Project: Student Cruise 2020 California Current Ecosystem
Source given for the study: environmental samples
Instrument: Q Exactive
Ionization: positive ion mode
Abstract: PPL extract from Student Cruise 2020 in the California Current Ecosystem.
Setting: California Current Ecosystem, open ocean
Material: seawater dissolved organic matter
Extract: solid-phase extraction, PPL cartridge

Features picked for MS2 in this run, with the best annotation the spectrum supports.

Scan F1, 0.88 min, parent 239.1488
dominant: 89.060 [C4H9O2+ (loss of C6H14O4)]
major: 133.086 [C6H13O3+ (loss of C4H10O3)]
minor: 123.081
trace: 151.097, 221.129
Result: Composition C10H23O6+; not identified further. Likely class: Organooxygen compounds. May be an in-source fragment. Confidence 1.00.

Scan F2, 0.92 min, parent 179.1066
dominant: 179.107 [precursor]
major: 161.096 [C11H13O+ (loss of H2O)]
minor: 136.088 [C9H12O+•]
trace: 87.045 [C4H7O2+ (loss of C7H8)], 99.044, 105.070, 122.061, 133.101 [C10H13+ (loss of CH2O2)], 134.097, 137.096, 148.076, 162.092
Result: Ion C11H15O2+, likely [M+H]+ of C11H14O2; structure open. Confidence 0.91.

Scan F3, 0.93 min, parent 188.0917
dominant: 83.050 [C5H7O+ (loss of C3H7NO3)], 84.045 [C4H6NO+ (loss of C4H8O3)], 85.029 [C4H5O2+ (loss of C4H9NO2)], 111.044 [C6H7O2+ (loss of C2H7NO2)], 128.071 [C6H10NO2+ (loss of C2H4O2)]
major: 86.061 [C4H8NO+ (loss of C4H6O3)], 110.060 [C6H8NO+ (loss of C2H6O3)], 126.055 [C6H8NO2+ (loss of C2H6O2)], 129.055 [C6H9O3+ (loss of C2H5NO)], 146.081 [C6H12NO3+ (loss of C2H2O)], 170.081 [C8H12NO3+ (loss of H2O)], 188.092 [precursor]
minor: 82.066 [C5H8N+ (loss of C3H6O4)], 98.061 [C5H8NO+ (loss of C3H6O3)], 100.076 [C5H10NO+ (loss of C3H4O3)], 114.055 [C5H8NO2+ (loss of C3H6O2)], 152.071 [C8H10NO2+ (loss of 2 H2O)], 152.144
trace: 96.045 [C5H6NO+ (loss of C3H8O3)], 99.045, 140.071 [C7H10NO2+ (loss of CH4O2)], 156.066 [C7H10NO3+ (loss of CH4O)]
Result: Composition C8H14NO4+; not identified further. Likely class: Organooxygen compounds. May be an in-source fragment. Confidence 1.00.

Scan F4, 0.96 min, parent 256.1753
dominant: 89.060 [C4H9O2+ (loss of C6H17NO4)], 133.086 [C6H13O3+ (loss of C4H13NO3)], 239.149 [C10H23O6+ (loss of NH3)]
minor: 151.096 [C6H15O4+ (loss of C4H11NO2)], 177.112 [C8H17O4+ (loss of C2H9NO2)], 195.123 [C8H19O5+ (loss of C2H7NO)], 232.927
trace: 211.109, 238.107
Result: C10H22O6, seen as [M+NH4]+; assigned to pentaethylene glycol, OCCOCCOCCOCCOCCO. Likely class: Organooxygen compounds. Confidence 0.91.
Candidates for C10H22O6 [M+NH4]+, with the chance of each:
pentaethylene glycol, OCCOCCOCCOCCOCCO, p=0.91
none of these, p=0.09

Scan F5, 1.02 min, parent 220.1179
dominant: 85.029 [C4H5O2+ (loss of C5H13NO3)], 111.044 [C6H7O2+ (loss of C3H11NO3)], 128.071 [C6H10NO2+ (loss of C3H8O3)], 170.081 [C8H12NO3+ (loss of CH6O2)], 188.092 [C8H14NO4+ (loss of CH4O)]
major: 83.050 [C5H7O+ (loss of C4H11NO4)], 84.045 [C4H6NO+ (loss of C5H12O4)], 110.061 [C6H8NO+ (loss of C3H10O4)], 126.055 [C6H8NO2+ (loss of C3H10O3)], 129.055 [C6H9O3+ (loss of C3H9NO2)], 146.081 [C6H12NO3+ (loss of C3H6O2)]
minor: 82.066 [C5H8N+ (loss of C4H10O5)], 86.061 [C4H8NO+ (loss of C5H10O4)], 97.065 [C6H9O+ (loss of C3H9NO4)], 99.044 [C5H7O2+ (loss of C4H11NO3)], 100.076 [C5H10NO+ (loss of C4H8O4)], 114.055 [C5H8NO2+ (loss of C4H10O3)], 152.071 [C8H10NO2+ (loss of CH8O3)], 175.086, 188.128, 196.995, 202.123
Result: Ion C9H18NO5+, likely [M+H]+ of C9H17NO5; structure open. Likely class: Organooxygen compounds. Confidence 0.98.

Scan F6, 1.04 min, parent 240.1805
dominant: 89.060 [C4H9O2+ (loss of C6H17NO3)], 195.123 [C8H19O5+ (loss of C2H7N)]
major: 133.086
minor: 90.063, 151.097 [C6H15O4+ (loss of C4H11NO)], 177.112 [C8H17O4+ (loss of C2H9NO)], 223.108
trace: 99.045, 107.071 [C4H11O3+ (loss of C6H15NO2)], 134.090, 155.034, 181.097, 222.150
Result: Ion C10H26NO5+, likely [M+NH4]+ of C10H22O5; structure open. Likely class: Organooxygen compounds. Confidence 0.92.
Candidates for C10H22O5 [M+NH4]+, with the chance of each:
3,6,9,12-Tetraoxatetradecan-1-ol, CCOCCOCCOCCOCCO, p=0.43
none of these, p=0.57

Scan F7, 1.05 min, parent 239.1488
dominant: 89.060 [C4H9O2+ (loss of C6H14O4)]
major: 133.086 [C6H13O3+ (loss of C4H10O3)]
minor: 123.081
trace: 117.055, 137.096, 151.097, 177.112 [C8H17O4+ (loss of C2H6O2)]
Result: Composition C10H23O6+; not identified further. Likely class: Organooxygen compounds. May be an in-source fragment. Confidence 1.00.

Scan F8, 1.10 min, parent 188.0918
dominant: 84.045 [C4H6NO+ (loss of C4H8O3)], 111.044 [C6H7O2+ (loss of C2H7NO2)], 128.071 [C6H10NO2+ (loss of C2H4O2)]
major: 83.050 [C5H7O+ (loss of C3H7NO3)], 126.055 [C6H8NO2+ (loss of C2H6O2)], 146.081 [C6H12NO3+ (loss of C2H2O)], 170.081 [C8H12NO3+ (loss of H2O)]
minor: 82.066 [C5H8N+ (loss of C3H6O4)], 85.029 [C4H5O2+ (loss of C4H9NO2)], 86.061 [C4H8NO+ (loss of C4H6O3)], 96.045 [C5H6NO+ (loss of C3H8O3)], 98.061 [C5H8NO+ (loss of C3H6O3)], 100.076 [C5H10NO+ (loss of C3H4O3)], 110.060 [C6H8NO+ (loss of C2H6O3)], 114.055 [C5H8NO2+ (loss of C3H6O2)], 129.055 [C6H9O3+ (loss of C2H5NO)], 138.055 [C7H8NO2+ (loss of CH6O2)], 152.071 [C8H10NO2+ (loss of 2 H2O)], 152.144, 156.066 [C7H10NO3+ (loss of CH4O)], 170.155, 188.092 [precursor]
Result: Composition C8H14NO4+; not identified further. Likely class: Organooxygen compounds. Confidence 1.00.

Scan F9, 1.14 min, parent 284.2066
dominant: 89.060 [C4H9O2+ (loss of C8H21NO4)], 133.086 [C6H13O3+ (loss of C6H17NO3)], 239.150 [C10H23O6+ (loss of C2H7N)]
minor: 97.029 [C5H5O2+ (loss of C7H25NO4)], 127.039 [C6H7O3+ (loss of C6H23NO3)], 139.039, 151.097 [C6H15O4+ (loss of C6H15NO2)], 177.112, 195.123 [C8H19O5+ (loss of C4H11NO)], 239.102, 266.178, 267.133
trace: 110.060, 124.076, 135.081 [C9H11O+ (loss of C3H19NO5)], 266.145
Result: Ion C12H30NO6+, likely [M+NH4]+ of C12H26O6; structure open. Likely class: Organooxygen compounds. Confidence 0.90.
Candidates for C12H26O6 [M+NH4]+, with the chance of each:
3,6,9,12,15-Pentaoxaheptadecan-1-ol, CCOCCOCCOCCOCCOCCO, p=0.41
none of these, p=0.59

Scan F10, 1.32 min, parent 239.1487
dominant: 89.060 [C4H9O2+ (loss of C6H14O4)]
major: 133.086 [C6H13O3+ (loss of C4H10O3)]
minor: 117.055 [C5H9O3+ (loss of C5H14O3)], 123.081
trace: 151.097, 221.130
Result: Composition C10H23O6+; not identified further. Likely class: Organooxygen compounds. May be an in-source fragment. Confidence 1.00.

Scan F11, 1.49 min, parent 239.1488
dominant: 89.060 [C4H9O2+ (loss of C6H14O4)]
major: 123.081, 133.086 [C6H13O3+ (loss of C4H10O3)]
minor: 117.055 [C5H9O3+ (loss of C5H14O3)]
trace: 85.029, 107.071, 177.113, 221.132
Result: Composition C10H23O6+; not identified further. May be an in-source fragment. Confidence 1.00.

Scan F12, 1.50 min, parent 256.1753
dominant: 89.060 [C4H9O2+ (loss of C6H17NO4)], 133.086 [C6H13O3+ (loss of C4H13NO3)], 239.149 [C10H23O6+ (loss of NH3)]
minor: 151.097 [C6H15O4+ (loss of C4H11NO2)], 177.112 [C8H17O4+ (loss of C2H9NO2)], 232.928, 238.142
trace: 84.960, 195.124 [C8H19O5+ (loss of C2H7NO)], 211.108
Result: C10H22O6, seen as [M+NH4]+; assigned to pentaethylene glycol, OCCOCCOCCOCCOCCO. Likely class: Organooxygen compounds. Confidence 0.91.
Candidates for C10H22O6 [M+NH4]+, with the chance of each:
pentaethylene glycol, OCCOCCOCCOCCOCCO, p=0.91
none of these, p=0.09

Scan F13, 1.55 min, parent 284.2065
dominant: 89.060 [C4H9O2+ (loss of C8H21NO4)], 133.086 [C6H13O3+ (loss of C6H17NO3)], 239.150 [C10H23O6+ (loss of C2H7N)]
minor: 177.114, 267.134
trace: 151.097 [C6H15O4+ (loss of C6H15NO2)], 171.113, 195.123 [C8H19O5+ (loss of C4H11NO)], 239.122, 239.174, 249.114, 266.103, 266.175
Result: Ion C12H30NO6+, likely [M+NH4]+ of C12H26O6; structure open. Likely class: Organooxygen compounds. Confidence 0.91.
Candidates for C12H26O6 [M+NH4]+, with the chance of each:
3,6,9,12,15-Pentaoxaheptadecan-1-ol, CCOCCOCCOCCOCCOCCO, p=0.41
none of these, p=0.59

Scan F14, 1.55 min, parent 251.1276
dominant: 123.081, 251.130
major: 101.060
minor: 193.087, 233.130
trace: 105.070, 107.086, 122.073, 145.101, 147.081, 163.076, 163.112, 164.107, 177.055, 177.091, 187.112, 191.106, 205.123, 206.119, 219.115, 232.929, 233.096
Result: No confident match or formula.

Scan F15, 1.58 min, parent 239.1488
dominant: 89.060 [C4H9O2+ (loss of C6H14O4)]
major: 123.081, 133.086 [C6H13O3+ (loss of C4H10O3)]
minor: 117.055 [C5H9O3+ (loss of C5H14O3)]
trace: 85.029, 151.097, 177.112
Result: Composition C10H23O6+; not identified further. May be an in-source fragment. Confidence 1.00.

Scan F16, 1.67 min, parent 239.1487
dominant: 89.060 [C4H9O2+ (loss of C6H14O4)]
major: 133.086 [C6H13O3+ (loss of C4H10O3)]
trace: 123.081, 151.097, 177.113
Result: Composition C10H23O6+; not identified further. Likely class: Organooxygen compounds. May be an in-source fragment. Confidence 1.00.

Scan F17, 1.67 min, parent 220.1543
dominant: 97.065 [C6H9O+ (loss of C4H13NO3)], 111.044 [C6H7O2+ (loss of C4H15NO2)], 128.071, 170.081
major: 83.050 [C5H7O+ (loss of C5H15NO3)], 84.045 [C4H6NO+ (loss of C6H16O3)], 99.044 [C5H7O2+ (loss of C5H15NO2)], 110.060 [C6H8NO+ (loss of C4H14O3)], 115.076 [C6H11O2+ (loss of C4H11NO2)], 126.055, 156.066, 188.092, 202.123
minor: 98.060 [C5H8NO+ (loss of C5H14O3)], 112.076 [C6H10NO+ (loss of C4H12O3)], 113.060 [C6H9O2+ (loss of C4H13NO2)], 118.087 [C5H12NO2+ (loss of C5H10O2)], 146.081, 160.097 [C7H14NO3+ (loss of C3H8O)], 160.112, 175.087, 185.081
Result: Composition C10H22NO4+; not identified further. Confidence 0.91.

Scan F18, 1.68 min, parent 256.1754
dominant: 89.060 [C4H9O2+ (loss of C6H17NO4)], 133.086 [C6H13O3+ (loss of C4H13NO3)], 239.149 [C10H23O6+ (loss of NH3)]
minor: 151.097 [C6H15O4+ (loss of C4H11NO2)], 177.112 [C8H17O4+ (loss of C2H9NO2)], 195.123 [C8H19O5+ (loss of C2H7NO)]
trace: 232.928
Result: C10H22O6, seen as [M+NH4]+; assigned to pentaethylene glycol, OCCOCCOCCOCCOCCO. Likely class: Organooxygen compounds. Confidence 0.91.
Candidates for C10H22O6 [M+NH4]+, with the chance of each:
pentaethylene glycol, OCCOCCOCCOCCOCCO, p=0.91
none of these, p=0.09

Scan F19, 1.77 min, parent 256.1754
dominant: 89.060 [C4H9O2+ (loss of C6H17NO4)], 133.086 [C6H13O3+ (loss of C4H13NO3)], 239.149 [C10H23O6+ (loss of NH3)]
minor: 151.097 [C6H15O4+ (loss of C4H11NO2)], 177.112 [C8H17O4+ (loss of C2H9NO2)]
trace: 195.123 [C8H19O5+ (loss of C2H7NO)]
Result: C10H22O6, seen as [M+NH4]+; assigned to pentaethylene glycol, OCCOCCOCCOCCOCCO. Likely class: Organooxygen compounds. Confidence 0.91.
Candidates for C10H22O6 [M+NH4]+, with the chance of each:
pentaethylene glycol, OCCOCCOCCOCCOCCO, p=0.91
none of these, p=0.09

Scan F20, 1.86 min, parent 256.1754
dominant: 89.060 [C4H9O2+ (loss of C6H17NO4)], 133.086 [C6H13O3+ (loss of C4H13NO3)], 239.149 [C10H23O6+ (loss of NH3)]
minor: 151.097 [C6H15O4+ (loss of C4H11NO2)], 177.112 [C8H17O4+ (loss of C2H9NO2)]
trace: 195.123 [C8H19O5+ (loss of C2H7NO)]
Result: C10H22O6, seen as [M+NH4]+; assigned to pentaethylene glycol, OCCOCCOCCOCCOCCO. Likely class: Organooxygen compounds. Confidence 0.91.
Candidates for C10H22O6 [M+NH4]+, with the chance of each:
pentaethylene glycol, OCCOCCOCCOCCOCCO, p=0.91
none of these, p=0.09

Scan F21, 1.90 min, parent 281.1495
dominant: 281.151 [precursor]
major: 245.129 [C14H17N2O2+ (loss of 2 H2O)], 263.139 [C14H19N2O3+ (loss of H2O)]
trace: 110.061 [C6H8NO+ (loss of C8H13NO3)], 119.086 [C9H11+ (loss of C5H10N2O4)], 123.081, 124.076 [C7H10NO+ (loss of C7H11NO3)], 133.102 [C10H13+ (loss of C4H8N2O4)], 140.071 [C7H10NO2+ (loss of C7H11NO2)], 152.107 [C9H14NO+ (loss of C5H7NO3)], 175.113 [C12H15O+ (loss of C2H6N2O3)], 176.107 [C11H14NO+ (loss of C3H7NO3)], 218.118 [C13H16NO2+ (loss of CH5NO2)], 219.149, 220.098 [C12H14NO3+ (loss of C2H7NO)], 221.130 [C12H17N2O2+ (loss of C2H4O2)], 235.144 [C13H19N2O2+ (loss of CH2O2)], 246.114 [C14H16NO3+ (loss of H2O + NH3)], 263.103, 263.107, 264.087, 264.128
Result: Composition C14H21N2O4+; not identified further. Confidence 0.99.
Candidates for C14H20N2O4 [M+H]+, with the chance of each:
NCCCC(NC(Cc1ccccc1)C(=O)O)C(=O)O, p=0.15
2,5-bis(propylamino)terephthalic acid, CCCNc1cc(C(=O)O)c(NCCC)cc1C(=O)O, p=0.09
none of these, p=0.76

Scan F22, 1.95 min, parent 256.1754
dominant: 89.060 [C4H9O2+ (loss of C6H17NO4)], 133.086 [C6H13O3+ (loss of C4H13NO3)], 239.149 [C10H23O6+ (loss of NH3)]
minor: 151.097 [C6H15O4+ (loss of C4H11NO2)], 177.112 [C8H17O4+ (loss of C2H9NO2)]
trace: 195.123 [C8H19O5+ (loss of C2H7NO)]
Result: C10H22O6, seen as [M+NH4]+; assigned to pentaethylene glycol, OCCOCCOCCOCCOCCO. Likely class: Organooxygen compounds. Confidence 0.91.
Candidates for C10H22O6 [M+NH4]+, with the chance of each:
pentaethylene glycol, OCCOCCOCCOCCOCCO, p=0.91
none of these, p=0.09

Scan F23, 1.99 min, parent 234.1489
dominant: 234.148 [precursor]
minor: 83.050 [C5H7O+ (loss of C9H13NO)], 128.071 [C6H10NO2+ (loss of C8H10)]
trace: 97.066 [C6H9O+ (loss of C8H11NO)], 110.060 [C6H8NO+ (loss of C8H12O)], 111.044 [C6H7O2+ (loss of C8H13N)], 111.081 [C7H11O+ (loss of C7H9NO)], 124.076 [C7H10NO+ (loss of C7H10O)], 125.059 [C7H9O2+ (loss of C7H11N)], 140.070 [C7H10NO2+ (loss of C7H10)], 142.086 [C7H12NO2+ (loss of C7H8)], 143.070, 152.070, 153.090, 170.081, 181.085, 184.096, 199.096, 202.108, 203.081, 210.951, 216.102
Result: Composition C14H20NO2+; not identified further. Confidence 0.97.

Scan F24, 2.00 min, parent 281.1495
dominant: 281.150 [precursor]
major: 245.129 [C14H17N2O2+ (loss of 2 H2O)], 263.139 [C14H19N2O3+ (loss of H2O)]
trace: 123.080, 124.076 [C7H10NO+ (loss of C7H11NO3)], 149.096, 161.096, 175.111, 177.090, 192.102, 203.106, 208.096, 218.118 [C13H16NO2+ (loss of CH5NO2)], 219.113, 219.149, 221.128 [C12H17N2O2+ (loss of C2H4O2)], 236.091, 236.128, 246.112, 263.104, 264.086, 264.123
Result: Composition C14H21N2O4+; not identified further. Confidence 0.99.
Candidates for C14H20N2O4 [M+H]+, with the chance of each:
NCCCC(NC(Cc1ccccc1)C(=O)O)C(=O)O, p=0.15
2,5-bis(propylamino)terephthalic acid, CCCNc1cc(C(=O)O)c(NCCC)cc1C(=O)O, p=0.09
none of these, p=0.76

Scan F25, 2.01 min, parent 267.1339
dominant: 267.135 [precursor]
major: 249.124 [C13H17N2O3+ (loss of H2O)]
minor: 113.060 [C6H9O2+ (loss of C7H10N2O2)], 124.076 [C7H10NO+ (loss of C6H9NO3)], 138.092 [C8H12NO+ (loss of C5H7NO3)], 145.086 [C7H13O3+ (loss of C6H6N2O)], 161.096 [C11H13O+ (loss of C2H6N2O3)], 178.123 [C11H16NO+ (loss of C2H3NO3)], 208.097 [C11H14NO3+ (loss of C2H5NO)], 221.129 [C12H17N2O2+ (loss of CH2O2)], 222.113 [C12H16NO3+ (loss of CH3NO)], 235.107, 250.106
trace: 85.065 [C5H9O+ (loss of C8H10N2O3)], 123.081, 135.117 [C10H15+ (loss of C3H4N2O4)], 136.076 [C8H10NO+ (loss of C5H9NO3)], 162.091 [C10H12NO+ (loss of C3H7NO3)], 204.101, 206.118 [C12H16NO2+ (loss of CH3NO2)], 231.114 [C13H15N2O2+ (loss of 2 H2O)], 249.162
Result: Composition C13H19N2O4+; not identified further. Confidence 0.97.
